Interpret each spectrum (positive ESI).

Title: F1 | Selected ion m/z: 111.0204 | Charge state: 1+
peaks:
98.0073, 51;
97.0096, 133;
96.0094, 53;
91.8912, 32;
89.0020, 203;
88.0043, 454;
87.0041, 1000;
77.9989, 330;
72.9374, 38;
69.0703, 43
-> Unknown. Elutes at 337 s.

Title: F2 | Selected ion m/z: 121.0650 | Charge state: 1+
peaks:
121.0650, 417 "C8H9O+ precursor";
105.0700, 281;
103.9556, 34;
103.0543, 122 "C8H7+ (loss of H2O)";
95.0491, 56 "C6H7O+ (loss of C2H2)";
93.0699, 203 "C7H9+ (loss of CO)";
91.0543, 74 "C7H7+ (loss of CH2O)";
88.0232, 285;
79.0181, 1000 "C5H3O+ (loss of C3H6)";
74.0603, 30;
70.0129, 437;
62.9295, 80;
56.9653, 249
-> Composition C8H9O+; not identified further. Confidence 0.97. Elutes at 363 s.

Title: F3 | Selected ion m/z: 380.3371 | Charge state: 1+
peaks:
363.3082, 62;
345.9823, 64;
200.1195, 58;
197.9660, 50;
195.1230, 831 "C8H19O5+ (loss of C12H27N)";
177.1127, 94;
176.0663, 70;
151.0968, 123 "C6H15O4+";
133.0862, 527;
118.0865, 115;
107.9670, 71;
100.0757, 644;
90.9767, 292;
89.0598, 1000;
75.0346, 60;
74.9505, 46;
71.0860, 70 "C5H11+"
-> Composition C20H46NO5+; not identified further. Likely class: Organooxygen compounds. Confidence 0.95. Elutes at 369 s.

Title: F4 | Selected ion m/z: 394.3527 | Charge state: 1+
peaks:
295.9323, 36;
196.1269, 49;
195.1231, 790 "C8H19O5+ (loss of C13H29N)";
177.1121, 39;
151.0965, 78 "C6H15O4+";
134.0894, 59;
133.0862, 369;
131.1182, 187;
114.0914, 194;
113.0961, 71 "C7H13O+";
107.0703, 35;
91.8919, 98;
90.9768, 52;
90.0631, 35;
89.0597, 1000;
85.0650, 193 "C5H9O+";
82.9451, 35;
77.9766, 31;
72.0810, 40;
71.0858, 34
-> Likely formula C21H44O5 ([M+NH4]+, ion C21H48NO5+). Confidence 0.95. Elutes at 377 s.
Chance of each structure for C21H44O5 [M+NH4]+: 2-[2-[2-(2-tridecoxyethoxy)ethoxy]ethoxy]ethanol, CCCCCCCCCCCCCOCCOCCOCCOCCO (13%); 2-[2-[2-(2-tridecan-7-yloxyethoxy)ethoxy]ethoxy]ethanol, CCCCCCC(CCCCCC)OCCOCCOCCOCCO (6%); CCCCCCCCCCCC(C)OCCOCCOCCOCCO (in silico) (4%); not listed (77%)

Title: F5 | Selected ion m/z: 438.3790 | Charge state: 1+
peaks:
240.1520, 76;
239.1489, 738 "C10H23O6+ (loss of C13H29N)";
195.1231, 40 "C8H19O5+";
177.1124, 80;
151.0967, 68 "C6H15O4+";
134.0896, 48;
133.0862, 650;
90.9765, 72;
90.0631, 49;
89.0598, 1000;
71.0859, 37;
57.0703, 49 "C4H9+"
-> Likely formula C23H48O6 ([M+NH4]+, ion C23H52NO6+). Likely class: Organooxygen compounds. Confidence 0.90. Elutes at 384 s.
Chance of each structure for C23H48O6 [M+NH4]+: 2-[2-[2-[2-(2-tridecoxyethoxy)ethoxy]ethoxy]ethoxy]ethanol, CCCCCCCCCCCCCOCCOCCOCCOCCOCCO (13%); CCCCCCCCCCCC(C)OCCOCCOCCOCCOCCO (in silico) (8%); CCCCCCCC(CCCCC)OCCOCCOCCOCCOCCO (3%); not listed (76%)

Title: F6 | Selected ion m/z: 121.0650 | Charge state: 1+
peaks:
121.0650, 846 "C8H9O+ precursor";
105.0700, 581;
104.0575, 34;
103.9557, 59;
103.0544, 272 "C8H7+ (loss of H2O)";
95.0492, 59 "C6H7O+ (loss of C2H2)";
94.0732, 37;
93.0699, 315 "C7H9+ (loss of CO)";
91.8928, 48;
91.8902, 46;
91.0542, 147 "C7H7+ (loss of CH2O)";
88.0233, 162;
81.0448, 49;
79.0181, 1000 "C5H3O+ (loss of C3H6)";
74.0603, 89;
70.0129, 356;
69.0257, 31;
62.9294, 142;
61.0078, 40;
56.9653, 244
-> Composition C8H9O+; not identified further. Confidence 0.97. Elutes at 386 s.

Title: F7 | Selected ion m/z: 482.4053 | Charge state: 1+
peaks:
469.1829, 52;
424.8238, 52;
352.0217, 51;
335.1601, 52;
284.1793, 64;
283.1751, 453 "C12H27O7+ (loss of C13H29N)";
240.2324, 250 "C15H30NO+";
239.1486, 53 "C10H23O6+";
177.1123, 106;
170.1164, 55;
158.9640, 52;
133.0862, 679;
120.8655, 43;
91.8907, 84;
90.9767, 178;
89.0598, 1000;
85.0254, 46;
66.0278, 38;
64.9777, 97;
60.0718, 41
-> Composition C25H56NO7+; not identified further. Confidence 0.98. Elutes at 397 s.

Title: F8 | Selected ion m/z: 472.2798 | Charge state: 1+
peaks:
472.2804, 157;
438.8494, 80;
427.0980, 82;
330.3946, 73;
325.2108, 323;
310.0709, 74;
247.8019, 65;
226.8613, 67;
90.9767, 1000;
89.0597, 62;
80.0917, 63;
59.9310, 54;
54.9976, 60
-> No confident match or formula. Elutes at 401 s.

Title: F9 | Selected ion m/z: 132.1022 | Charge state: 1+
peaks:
121.9664, 40;
115.9643, 55;
97.0096, 74;
89.0020, 107;
88.0043, 266;
87.0998, 61;
86.0965, 1000 "C5H12N+ (loss of CH2O2)";
62.9295, 49
-> Likely formula C6H13NO2 ([M+H]+, ion C6H14NO2+). Likely class: Carboxylic acids and derivatives. Confidence 0.99. Elutes at 405 s.
Chance of each structure for C6H13NO2 [M+H]+: Leucine, CC(C)CC(N)C(=O)O (13%); Isoleucine, CCC(C)C(N)C(=O)O (6%); Norleucine, CCCCC(N)C(=O)O (4%); not listed (77%)

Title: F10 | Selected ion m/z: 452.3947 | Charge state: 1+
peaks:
240.1531, 78;
239.1489, 765 "C10H23O6+";
238.1850, 39;
224.9682, 44;
195.1232, 77 "C8H19O5+";
193.8783, 53;
177.1124, 89;
166.0866, 296;
151.0969, 69 "C6H15O4+";
133.0862, 720;
131.1260, 37;
121.0945, 36;
120.0811, 301;
117.0097, 33;
91.8919, 60;
90.9767, 98;
89.0598, 1000;
72.9423, 45;
58.9851, 32
-> Composition C24H54NO6+; not identified further. Confidence 0.99. Elutes at 407 s.

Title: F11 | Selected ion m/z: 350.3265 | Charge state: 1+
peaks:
322.0362, 45;
291.1709, 40;
184.8894, 51;
175.0723, 44;
162.8836, 38;
152.1000, 78;
151.0966, 1000 "C6H15O4+ (loss of C13H29N)";
133.0861, 130;
109.1012, 46 "C8H13+";
95.0857, 39;
90.9767, 121;
90.0631, 38;
89.0598, 761;
71.0857, 35;
69.9448, 34;
54.0319, 34;
53.9298, 31
-> Likely formula C19H40O4 ([M+NH4]+, ion C19H44NO4+). Confidence 0.93. Elutes at 408 s.
Chance of each structure for C19H40O4 [M+NH4]+: 2-[2-(2-tridecoxyethoxy)ethoxy]ethanol, CCCCCCCCCCCCCOCCOCCOCCO (50%); 2-[2-(2-tridecan-2-yloxyethoxy)ethoxy]ethanol, CCCCCCCCCCCC(C)OCCOCCOCCO (9%); not listed (41%)

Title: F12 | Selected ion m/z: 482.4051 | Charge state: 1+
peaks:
283.1753, 478 "C12H27O7+ (loss of C13H29N)";
240.2322, 87 "C15H30NO+";
218.0379, 54;
203.2215, 59;
184.8884, 57;
177.1120, 169;
159.0677, 50;
134.0893, 56;
133.0861, 588;
97.0650, 58 "C6H9O+";
90.9767, 179;
89.0597, 1000;
70.8954, 43;
64.0936, 47
-> Likely formula C25H52O7 ([M+NH4]+, ion C25H56NO7+). Likely class: Organooxygen compounds. Confidence 0.91. Elutes at 409 s.
Chance of each structure for C25H52O7 [M+NH4]+: CCCCCCCCCCCCCOCCOCCOCCOCCOCCOCCO (28%); CCCCCCCCCCCC(C)OCCOCCOCCOCCOCCOCCO (in silico) (6%); not listed (66%)

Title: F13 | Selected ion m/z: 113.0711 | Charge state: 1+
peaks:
113.0710, 1000 "C5H9N2O+ precursor";
99.0060, 41;
98.0073, 66;
97.0760, 46;
96.0808, 177;
96.0443, 33 "C5H6NO+ (loss of NH3)";
95.0604, 365 "C5H7N2+ (loss of H2O)";
91.8909, 27;
91.0009, 36;
90.0006, 74;
89.0020, 200;
85.0761, 98 "C4H9N2+ (loss of CO)";
83.0605, 614 "C4H7N2+ (loss of CH2O)";
79.9968, 28;
73.0762, 32;
72.0810, 79;
72.0446, 27 "C3H6NO+ (loss of C2H3N)";
71.0688, 23;
71.0607, 123 "C3H7N2+ (loss of C2H2O)";
71.0294, 44;
70.0654, 292 "C4H8N+ (loss of HNCO)";
69.0451, 367 "C3H5N2+ (loss of C2H4O)";
68.0498, 88 "C4H6N+ (loss of CH3NO)";
59.0609, 38 "C2H7N2+ (loss of C3H2O)";
58.0656, 189 "C3H8N+ (loss of C2HNO)";
56.0499, 54 "C3H6N+ (loss of C2H3NO)";
55.0547, 27 "C4H7+ (loss of CH2N2O)";
54.0343, 109 "C3H4N+ (loss of C2H5NO)"
-> Likely formula C5H8N2O ([M+H]+, ion C5H9N2O+). Confidence 0.89. Elutes at 412 s.

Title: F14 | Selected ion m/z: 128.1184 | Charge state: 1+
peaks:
128.1185, 158 "C6H14N3+ precursor";
112.0952, 78;
111.0918, 1000 "C6H11N2+ (loss of NH3)";
88.0757, 32;
87.0917, 45 "C4H11N2+ (loss of C2H3N)";
86.0965, 40;
86.0601, 69;
85.0761, 355 "C4H9N2+ (loss of C2H5N)";
84.0809, 70 "C5H10N+ (loss of CH4N2)";
83.0605, 114 "C4H7N2+ (loss of C2H7N)";
82.0653, 120 "C5H8N+ (loss of CH6N2)";
70.0654, 474 "C4H8N+ (loss of C2H6N2)";
60.0448, 193;
59.0608, 265 "C2H7N2+ (loss of C4H7N)";
58.0657, 57 "C3H8N+ (loss of C3H6N2)"
-> Composition C6H14N3+; not identified further. Confidence 1.00. Elutes at 414 s.
Chance of each structure for C6H13N3 [M+H]+: 2-(2-methyl-4,5-dihydroimidazol-1-yl)ethanamine, CC1=NCCN1CCN (10%); not listed (90%)

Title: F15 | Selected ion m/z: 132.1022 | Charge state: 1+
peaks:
121.9663, 60;
115.9642, 59;
98.0073, 39;
97.0096, 77;
89.0020, 121;
88.0043, 266;
87.0999, 64;
86.0965, 1000 "C5H12N+ (loss of CH2O2)";
62.9294, 77
-> Likely formula C6H13NO2 ([M+H]+, ion C6H14NO2+). Confidence 0.98. Elutes at 415 s.
Chance of each structure for C6H13NO2 [M+H]+: Leucine, CC(C)CC(N)C(=O)O (13%); Isoleucine, CCC(C)C(N)C(=O)O (6%); Norleucine, CCCCC(N)C(=O)O (4%); not listed (77%)

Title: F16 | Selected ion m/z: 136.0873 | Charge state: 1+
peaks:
136.0873, 1000 "C7H10N3+ precursor";
134.0715, 61;
121.0651, 244;
119.0605, 71 "C7H7N2+ (loss of NH3)";
111.0555, 370;
110.0714, 111 "C5H8N3+ (loss of C2H2)";
109.0762, 413 "C6H9N2+ (loss of HCN)";
107.0856, 55;
97.0761, 59 "C5H9N2+ (loss of C2HN)";
97.0635, 46;
97.0396, 49;
96.0682, 253;
96.0557, 320 "C4H6N3+ (loss of C3H4)";
96.0444, 46;
95.0604, 478 "C5H7N2+ (loss of C2H3N)";
94.0651, 35 "C6H8N+ (loss of CH2N2)";
94.0527, 38;
93.0448, 82 "C5H5N2+ (loss of C2H5N)";
91.8922, 43;
91.0541, 50;
83.0605, 91 "C4H7N2+ (loss of C3H3N)";
82.0653, 46 "C5H8N+ (loss of C2H2N2)";
69.0450, 83 "C3H5N2+ (loss of C4H5N)";
68.0498, 202 "C4H6N+ (loss of C3H4N2)";
56.0500, 91 "C3H6N+ (loss of C4H4N2)";
55.0422, 66;
55.0296, 99 "C2H3N2+ (loss of C5H7N)";
54.0343, 68 "C3H4N+ (loss of C4H6N2)"
-> Composition C7H10N3+; not identified further. Confidence 0.94. Elutes at 416 s.

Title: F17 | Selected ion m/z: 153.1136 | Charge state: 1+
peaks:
153.1137, 600 "C7H13N4+ precursor";
136.0874, 214 "C7H10N3+ (loss of NH3)";
126.1027, 43 "C6H12N3+ (loss of HCN)";
122.0714, 36;
117.9597, 54;
113.1075, 49 "C6H13N2+ (loss of CN2)";
113.0905, 33;
112.1123, 52;
112.0871, 1000 "C5H10N3+ (loss of C2H3N)";
111.0919, 412 "C6H11N2+ (loss of CH2N2)";
111.0792, 160;
110.0714, 221 "C5H8N3+ (loss of C2H5N)";
109.0760, 69 "C6H9N2+ (loss of CH4N2)";
101.0118, 37;
100.0138, 68;
98.0072, 57;
97.0761, 43 "C5H9N2+ (loss of C2H4N2)";
97.0096, 35;
95.0604, 197 "C5H7N2+ (loss of C2H6N2)";
89.0020, 183;
88.0043, 73;
85.0762, 120 "C4H9N2+ (loss of C3H4N2)";
84.0557, 32;
83.0605, 61 "C4H7N2+ (loss of C3H6N2)";
72.0811, 55 "C4H10N+ (loss of C3H3N3)";
71.0607, 125 "C3H7N2+ (loss of C4H6N2)";
70.0655, 188 "C4H8N+ (loss of C3H5N3)";
68.0497, 67 "C4H6N+ (loss of C3H7N3)"
-> Composition C7H13N4+; not identified further. Confidence 1.00. Elutes at 422 s.

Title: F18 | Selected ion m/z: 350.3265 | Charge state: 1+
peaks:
339.1707, 59;
184.8890, 72;
167.8775, 57;
152.0996, 70;
151.0966, 1000 "C6H15O4+ (loss of C13H29N)";
133.0862, 178;
121.0534, 48;
90.9767, 335;
89.0598, 766;
69.9967, 43
-> Likely formula C19H40O4 ([M+NH4]+, ion C19H44NO4+). Confidence 0.93. Elutes at 423 s.
Chance of each structure for C19H40O4 [M+NH4]+: 2-[2-(2-tridecoxyethoxy)ethoxy]ethanol, CCCCCCCCCCCCCOCCOCCOCCO (50%); 2-[2-(2-tridecan-2-yloxyethoxy)ethoxy]ethanol, CCCCCCCCCCCC(C)OCCOCCOCCO (9%); not listed (41%)

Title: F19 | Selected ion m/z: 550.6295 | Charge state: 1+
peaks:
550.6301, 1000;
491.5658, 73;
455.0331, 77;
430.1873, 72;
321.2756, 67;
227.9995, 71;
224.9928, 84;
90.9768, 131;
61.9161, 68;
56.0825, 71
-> No confident match or formula. Elutes at 426 s.

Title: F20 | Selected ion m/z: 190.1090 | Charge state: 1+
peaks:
190.1093, 358 "C9H12N5+ precursor";
175.0981, 80;
173.0823, 133 "C9H9N4+ (loss of NH3)";
167.0066, 232;
163.0978, 130 "C8H11N4+ (loss of HCN)";
151.0982, 71 "C7H11N4+ (loss of C2HN)";
150.1029, 70 "C8H12N3+ (loss of CN2)";
150.0903, 130 "C7H10N4+•";
149.0824, 1000 "C7H9N4+ (loss of C2H3N)";
148.9963, 297;
148.0871, 289 "C8H10N3+ (loss of CH2N2)";
141.0537, 74;
133.0650, 98;
132.9875, 65;
124.0873, 137 "C6H10N3+ (loss of C3H2N2)";
123.9726, 81;
123.9646, 74;
122.0714, 168 "C6H8N3+ (loss of C3H4N2)";
120.9491, 93;
110.0715, 139 "C5H8N3+ (loss of C4H4N2)";
109.0762, 83 "C6H9N2+ (loss of C3H3N3)";
109.0636, 81;
108.9043, 65;
108.0557, 154 "C5H6N3+ (loss of C4H6N2)";
107.0605, 285 "C6H7N2+ (loss of C3H5N3)";
95.0604, 75 "C5H7N2+ (loss of C4H5N3)";
80.0498, 101 "C5H6N+ (loss of C4H6N4)";
67.0294, 173 "C3H3N2+ (loss of C6H9N3)"
-> Composition C9H12N5+; not identified further. Confidence 0.99. Elutes at 432 s.

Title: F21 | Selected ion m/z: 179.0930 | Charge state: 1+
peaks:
179.0930, 215 "C8H11N4O+ precursor";
161.0824, 77 "C8H9N4+ (loss of H2O)";
139.9882, 56;
139.0981, 75;
138.1031, 73;
138.0862, 58;
138.0667, 36;
137.0826, 1000 "C6H9N4+ (loss of C2H2O)";
136.0873, 83 "C7H10N3+ (loss of HNCO)";
122.0718, 36;
120.0558, 62 "C6H6N3+ (loss of C2H5NO)";
116.9721, 138;
111.9687, 36;
111.0920, 44 "C6H11N2+ (loss of C2N2O)";
110.0714, 87 "C5H8N3+ (loss of C3H3NO)";
97.0761, 60 "C5H9N2+ (loss of C3H2N2O)";
97.0399, 33;
96.0556, 60 "C4H6N3+ (loss of C4H5NO)";
95.0605, 228 "C5H7N2+ (loss of C3H4N2O)";
68.0500, 38
-> Composition C8H11N4O+; not identified further. Confidence 0.96. Elutes at 434 s.

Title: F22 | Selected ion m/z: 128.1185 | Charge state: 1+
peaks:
128.1185, 131 "C6H14N3+ precursor";
112.0952, 67;
111.0919, 1000 "C6H11N2+ (loss of NH3)";
86.0602, 33;
85.0762, 361 "C4H9N2+ (loss of C2H5N)";
84.0810, 36;
83.0605, 110 "C4H7N2+ (loss of C2H7N)";
70.0655, 534 "C4H8N+ (loss of C2H6N2)";
60.0448, 190;
59.0608, 278 "C2H7N2+ (loss of C4H7N)"
-> Composition C6H14N3+; not identified further. Confidence 1.00. Elutes at 435 s.
Chance of each structure for C6H13N3 [M+H]+: 2-(2-methyl-4,5-dihydroimidazol-1-yl)ethanamine, CC1=NCCN1CCN (10%); not listed (90%)

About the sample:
Species: Homo sapiens
Instrument: Q Exactive
Study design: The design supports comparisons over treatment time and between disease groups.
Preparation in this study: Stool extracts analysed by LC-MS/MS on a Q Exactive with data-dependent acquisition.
Sample metadata: time: week 2; clinical group: Crohn's disease; material: feces
Title: Untargeted Metabolomics Samples UCSD
Repository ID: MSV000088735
